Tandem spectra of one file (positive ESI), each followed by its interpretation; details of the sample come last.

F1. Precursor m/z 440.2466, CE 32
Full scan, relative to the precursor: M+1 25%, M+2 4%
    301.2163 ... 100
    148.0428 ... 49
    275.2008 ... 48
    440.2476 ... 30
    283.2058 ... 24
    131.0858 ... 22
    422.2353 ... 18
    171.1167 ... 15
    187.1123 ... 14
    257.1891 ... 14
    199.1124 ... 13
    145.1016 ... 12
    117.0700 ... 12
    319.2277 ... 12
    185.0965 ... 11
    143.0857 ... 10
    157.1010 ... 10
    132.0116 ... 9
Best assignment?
The ion is C23H38NO5S+. It comes off at 11.7 min.
Assigned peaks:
- 117.0700 = C9H9+
- 131.0858 = C10H11+
- 132.0116 = C4H6NO2S+
- 143.0857 = C11H11+
- 145.1016 = C11H13+
- 148.0428 = C5H10NO2S+
- 157.1010 = C12H13+
- 171.1167 = C13H15+
- 185.0965 = C13H13O+
- 187.1123 = C13H15O+
- 199.1124 = C14H15O+
- 275.2008 = C18H27O2+
- 283.2058 = C20H27O+
- 301.2163 = C20H29O2+
- 319.2277 = C20H31O3+
- 422.2353 = C23H36NO4S+ (H2O lost)
- 440.2476 = precursor

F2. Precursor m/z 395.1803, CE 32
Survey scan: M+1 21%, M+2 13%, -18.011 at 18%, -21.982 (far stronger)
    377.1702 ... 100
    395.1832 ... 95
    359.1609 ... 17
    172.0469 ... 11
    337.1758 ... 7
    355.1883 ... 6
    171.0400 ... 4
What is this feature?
No confident match or formula. It comes off at 11.7 min.

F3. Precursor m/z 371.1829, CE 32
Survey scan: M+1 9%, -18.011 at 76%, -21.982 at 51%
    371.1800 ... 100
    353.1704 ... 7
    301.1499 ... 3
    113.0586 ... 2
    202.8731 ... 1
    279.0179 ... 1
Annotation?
No annotation. It comes off at 11.6 min.

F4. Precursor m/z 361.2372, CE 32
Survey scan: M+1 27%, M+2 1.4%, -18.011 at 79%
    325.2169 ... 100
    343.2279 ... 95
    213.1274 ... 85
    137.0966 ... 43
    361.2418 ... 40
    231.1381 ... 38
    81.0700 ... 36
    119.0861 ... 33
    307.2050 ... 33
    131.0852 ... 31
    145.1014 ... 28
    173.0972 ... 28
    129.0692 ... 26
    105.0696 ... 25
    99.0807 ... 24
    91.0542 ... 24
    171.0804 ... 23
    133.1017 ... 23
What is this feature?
The ion is C22H33O4+. It comes off at 11.7 min.
Assigned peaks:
- 81.0700 = C6H9+
- 91.0542 = C7H7+
- 99.0807 = C6H11O+
- 105.0696 = C8H9+
- 119.0861 = C9H11+
- 129.0692 = C10H9+
- 131.0852 = C10H11+
- 133.1017 = C10H13+
- 137.0966 = C9H13O+
- 145.1014 = C11H13+
- 171.0804 = C12H11O+
- 173.0972 = C12H13O+
- 213.1274 = C15H17O+
- 231.1381 = C15H19O2+
- 307.2050 = C22H27O+ (3 H2O lost)
- 325.2169 = C22H29O2+ (2 H2O lost)
- 343.2279 = C22H31O3+ (H2O lost)
- 361.2418 = precursor

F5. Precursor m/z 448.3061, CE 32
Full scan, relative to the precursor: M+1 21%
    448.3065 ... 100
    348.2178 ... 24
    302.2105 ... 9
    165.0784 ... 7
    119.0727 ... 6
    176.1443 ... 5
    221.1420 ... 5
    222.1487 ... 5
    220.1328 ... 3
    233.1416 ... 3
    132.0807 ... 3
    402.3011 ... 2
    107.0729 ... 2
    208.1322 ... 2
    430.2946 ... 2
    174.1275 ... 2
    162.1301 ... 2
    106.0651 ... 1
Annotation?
The ion is C26H42NO5+. It comes off at 11.7 min.
Assigned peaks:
- 106.0651 = C7H8N+
- 119.0727 = C8H9N+•
- 132.0807 = C9H10N+
- 165.0784 = C9H11NO2+•
- 174.1275 = C12H16N+
- 176.1443 = C12H18N+
- 220.1328 = C13H18NO2+
- 221.1420 = C13H19NO2+•
- 222.1487 = C13H20NO2+
- 233.1416 = C14H19NO2+•
- 348.2178 = C20H30NO4+
- 402.3011 = C25H40NO3+ (CH2O2 lost)
- 430.2946 = C26H40NO4+ (H2O lost)
- 448.3065 = precursor

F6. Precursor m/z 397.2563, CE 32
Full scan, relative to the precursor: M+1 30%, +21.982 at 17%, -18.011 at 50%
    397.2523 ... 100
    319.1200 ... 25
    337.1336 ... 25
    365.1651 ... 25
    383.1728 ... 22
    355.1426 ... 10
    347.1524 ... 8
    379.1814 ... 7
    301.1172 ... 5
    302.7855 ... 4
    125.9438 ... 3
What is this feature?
Unassigned. It comes off at 11.6 min.

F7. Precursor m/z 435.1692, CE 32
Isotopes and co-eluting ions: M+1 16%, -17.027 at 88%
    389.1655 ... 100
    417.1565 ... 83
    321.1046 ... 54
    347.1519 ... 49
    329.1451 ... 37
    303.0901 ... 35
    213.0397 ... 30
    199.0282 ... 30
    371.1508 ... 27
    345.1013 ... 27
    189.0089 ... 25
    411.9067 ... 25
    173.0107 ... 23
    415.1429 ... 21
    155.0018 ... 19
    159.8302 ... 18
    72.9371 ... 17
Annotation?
Unassigned. It comes off at 11.7 min.

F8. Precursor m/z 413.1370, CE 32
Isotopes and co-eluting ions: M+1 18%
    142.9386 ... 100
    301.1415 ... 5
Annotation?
No confident match or formula. It comes off at 11.6 min.

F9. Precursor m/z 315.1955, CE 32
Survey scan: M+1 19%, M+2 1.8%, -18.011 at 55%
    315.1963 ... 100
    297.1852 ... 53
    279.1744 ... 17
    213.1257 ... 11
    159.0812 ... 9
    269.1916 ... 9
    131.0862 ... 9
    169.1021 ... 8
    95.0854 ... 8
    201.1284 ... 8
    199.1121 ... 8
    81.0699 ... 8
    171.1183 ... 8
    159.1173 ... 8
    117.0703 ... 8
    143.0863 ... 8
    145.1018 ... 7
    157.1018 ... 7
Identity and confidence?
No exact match. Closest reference: prostaglandin J2, CCCCCC(O)C=CC1=C(C=CCCCCC(=O)O)CCC1=O ([M+H-H2O]+ 317.2111), shifted by -2.0157 (-H2). That gives C20H27O3+. Treat the relationship as a lead only. It comes off at 11.7 min.
Assigned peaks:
- 81.0699 = C6H9+
- 95.0854 = C7H11+
- 117.0703 = C9H9+
- 131.0862 = C10H11+
- 143.0863 = C11H11+
- 145.1018 = C11H13+
- 157.1018 = C12H13+
- 159.0812 = C11H11O+
- 169.1021 = C13H13+
- 199.1121 = C14H15O+
- 201.1284 = C14H17O+
- 279.1744 = C20H23O+ (2 H2O lost)
- 297.1852 = C20H25O2+ (H2O lost)
- 315.1963 = precursor

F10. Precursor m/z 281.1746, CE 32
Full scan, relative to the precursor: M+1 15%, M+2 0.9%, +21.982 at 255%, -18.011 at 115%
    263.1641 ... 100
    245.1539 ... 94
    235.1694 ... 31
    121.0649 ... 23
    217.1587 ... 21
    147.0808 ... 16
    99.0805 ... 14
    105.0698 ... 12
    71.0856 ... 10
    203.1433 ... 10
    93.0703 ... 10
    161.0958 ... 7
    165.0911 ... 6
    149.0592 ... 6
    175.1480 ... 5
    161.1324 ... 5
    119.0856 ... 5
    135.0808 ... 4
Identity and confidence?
Ion C16H25O4+, likely [M+H]+ of C16H24O4; structure open. It comes off at 11.7 min.
Assigned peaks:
- 71.0856 = C5H11+
- 93.0703 = C7H9+
- 99.0805 = C6H11O+
- 105.0698 = C8H9+
- 119.0856 = C9H11+
- 121.0649 = C8H9O+
- 135.0808 = C9H11O+
- 147.0808 = C10H11O+
- 149.0592 = C9H9O2+
- 161.0958 = C11H13O+
- 161.1324 = C12H17+
- 165.0911 = C10H13O2+
- 175.1480 = C13H19+
- 203.1433 = C14H19O+ (C2H6O3 lost)
- 217.1587 = C15H21O+ (CH2O2 + H2O lost)
- 235.1694 = C15H23O2+ (CH2O2 lost)
- 245.1539 = C16H21O2+ (2 H2O lost)
- 263.1641 = C16H23O3+ (H2O lost)

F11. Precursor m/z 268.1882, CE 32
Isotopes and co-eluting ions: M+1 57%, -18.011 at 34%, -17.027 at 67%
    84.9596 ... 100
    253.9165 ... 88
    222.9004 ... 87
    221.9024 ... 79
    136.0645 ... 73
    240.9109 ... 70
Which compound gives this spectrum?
Unassigned. It comes off at 11.7 min.

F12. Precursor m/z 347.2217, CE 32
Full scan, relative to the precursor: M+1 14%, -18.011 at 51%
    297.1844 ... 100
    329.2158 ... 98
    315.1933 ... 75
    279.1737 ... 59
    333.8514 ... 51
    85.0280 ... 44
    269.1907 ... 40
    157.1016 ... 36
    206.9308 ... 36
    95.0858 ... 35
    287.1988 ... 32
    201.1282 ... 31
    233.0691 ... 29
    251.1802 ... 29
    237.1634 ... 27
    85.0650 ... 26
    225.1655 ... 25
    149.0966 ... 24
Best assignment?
The ion is C21H31O4+. It comes off at 11.7 min.
Assigned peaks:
- 85.0280 = C4H5O2+
- 85.0650 = C5H9O+
- 95.0858 = C7H11+
- 149.0966 = C10H13O+
- 157.1016 = C12H13+
- 201.1282 = C14H17O+
- 237.1634 = C18H21+
- 251.1802 = C19H23+ (C2H8O4 lost)
- 269.1907 = C19H25O+ (C2H6O3 lost)
- 279.1737 = C20H23O+ (CH8O3 lost)
- 297.1844 = C20H25O2+ (CH6O2 lost)
Candidates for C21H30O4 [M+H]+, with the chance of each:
- COC(=O)C1CCC2C3CCC4CC(=O)CCC4(C)C3CC(=O)C12C: 0.08
- COC(=O)C1CCC2C3CCC4CC(=O)CCC4(C)C3C(=O)CC12C: 0.07
- COC(=O)C1CC2CC(=O)CCC2(C)C2CCC3(C)C(=O)CCC3C12: 0.05
- COC(=O)C1CC(=O)C2C3CCC4CC(=O)CCC4(C)C3CCC12C: 0.05
- not listed: 0.75

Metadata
MS platform: Thermo Q Exactive HF-X Orbitrap
Run type: pooled QC
This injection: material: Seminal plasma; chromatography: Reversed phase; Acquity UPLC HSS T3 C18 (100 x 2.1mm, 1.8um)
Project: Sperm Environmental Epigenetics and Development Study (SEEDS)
